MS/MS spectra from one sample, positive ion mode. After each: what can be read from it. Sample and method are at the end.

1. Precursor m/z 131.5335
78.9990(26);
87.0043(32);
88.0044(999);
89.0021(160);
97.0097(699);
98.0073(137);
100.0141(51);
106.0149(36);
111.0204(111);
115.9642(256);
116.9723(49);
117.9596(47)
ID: Not annotated. Observed at 6.5 min.

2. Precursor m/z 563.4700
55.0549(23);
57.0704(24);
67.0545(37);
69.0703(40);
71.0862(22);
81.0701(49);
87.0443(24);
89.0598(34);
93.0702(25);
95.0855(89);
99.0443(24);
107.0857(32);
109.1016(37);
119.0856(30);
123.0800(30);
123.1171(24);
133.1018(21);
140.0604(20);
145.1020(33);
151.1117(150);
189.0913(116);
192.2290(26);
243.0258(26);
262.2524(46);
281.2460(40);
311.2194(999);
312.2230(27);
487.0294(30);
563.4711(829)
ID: Not annotated. Observed at 6.8 min.

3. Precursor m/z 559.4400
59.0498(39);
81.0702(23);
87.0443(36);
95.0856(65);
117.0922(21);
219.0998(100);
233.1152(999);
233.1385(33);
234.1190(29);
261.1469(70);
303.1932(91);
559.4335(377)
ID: No annotation. Observed at 6.9 min.

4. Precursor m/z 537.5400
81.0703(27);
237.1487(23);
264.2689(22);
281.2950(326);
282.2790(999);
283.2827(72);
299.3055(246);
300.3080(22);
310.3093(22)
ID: No annotation. Observed at 6.9 min.

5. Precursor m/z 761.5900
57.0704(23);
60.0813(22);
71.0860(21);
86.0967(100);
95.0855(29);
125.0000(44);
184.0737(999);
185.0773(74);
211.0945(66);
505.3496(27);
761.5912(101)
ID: No confident match or formula. Observed at 7.1 min.

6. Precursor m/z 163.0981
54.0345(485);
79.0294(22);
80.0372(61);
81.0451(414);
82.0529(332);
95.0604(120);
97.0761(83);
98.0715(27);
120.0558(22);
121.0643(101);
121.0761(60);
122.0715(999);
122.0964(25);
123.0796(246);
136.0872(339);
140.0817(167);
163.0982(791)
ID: Ion formula C8H11N4+; adduct and structure open. Observed at 7.1 min.

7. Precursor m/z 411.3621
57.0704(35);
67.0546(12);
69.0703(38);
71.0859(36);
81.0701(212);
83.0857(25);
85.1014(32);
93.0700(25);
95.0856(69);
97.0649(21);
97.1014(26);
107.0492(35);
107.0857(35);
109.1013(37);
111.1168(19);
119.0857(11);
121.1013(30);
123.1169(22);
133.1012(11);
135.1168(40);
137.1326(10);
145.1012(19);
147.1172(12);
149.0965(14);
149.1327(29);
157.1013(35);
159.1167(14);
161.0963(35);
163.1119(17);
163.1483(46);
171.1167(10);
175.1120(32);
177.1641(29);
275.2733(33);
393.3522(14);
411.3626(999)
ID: Main product ions: 163.1483 C12H19+, 95.0856 C7H11+, 81.0701 C6H9+. Ion formula C29H47O+; adduct and structure open. Observed at 7.3 min.

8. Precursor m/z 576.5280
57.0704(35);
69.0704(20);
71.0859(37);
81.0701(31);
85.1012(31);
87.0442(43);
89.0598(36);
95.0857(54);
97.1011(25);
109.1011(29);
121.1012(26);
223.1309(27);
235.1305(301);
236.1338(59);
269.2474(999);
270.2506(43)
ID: No confident match or formula. Observed at 7.4 min.

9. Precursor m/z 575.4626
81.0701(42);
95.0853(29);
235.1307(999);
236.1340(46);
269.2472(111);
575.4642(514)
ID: No annotation. Observed at 7.5 min.

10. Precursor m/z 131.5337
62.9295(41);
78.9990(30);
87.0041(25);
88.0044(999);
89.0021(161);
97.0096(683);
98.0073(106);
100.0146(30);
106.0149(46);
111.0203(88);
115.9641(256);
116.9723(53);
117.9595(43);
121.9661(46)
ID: No confident match or formula. Observed at 7.5 min.

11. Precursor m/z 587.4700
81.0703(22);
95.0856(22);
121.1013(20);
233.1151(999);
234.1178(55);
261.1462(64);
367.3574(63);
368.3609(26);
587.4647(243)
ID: No annotation. Observed at 7.5 min.

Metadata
Organism: Homo sapiens
Instrument: Q Exactive
Preparation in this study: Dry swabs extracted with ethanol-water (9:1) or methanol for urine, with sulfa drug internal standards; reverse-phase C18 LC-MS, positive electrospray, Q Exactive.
Sample metadata: extract: ethanol-water (9:1); clinical group: healthy; material: nasal cavity; method: C18 positive ESI, Q Exactive
Project: Amerindians UrbanizationGradient
Accession: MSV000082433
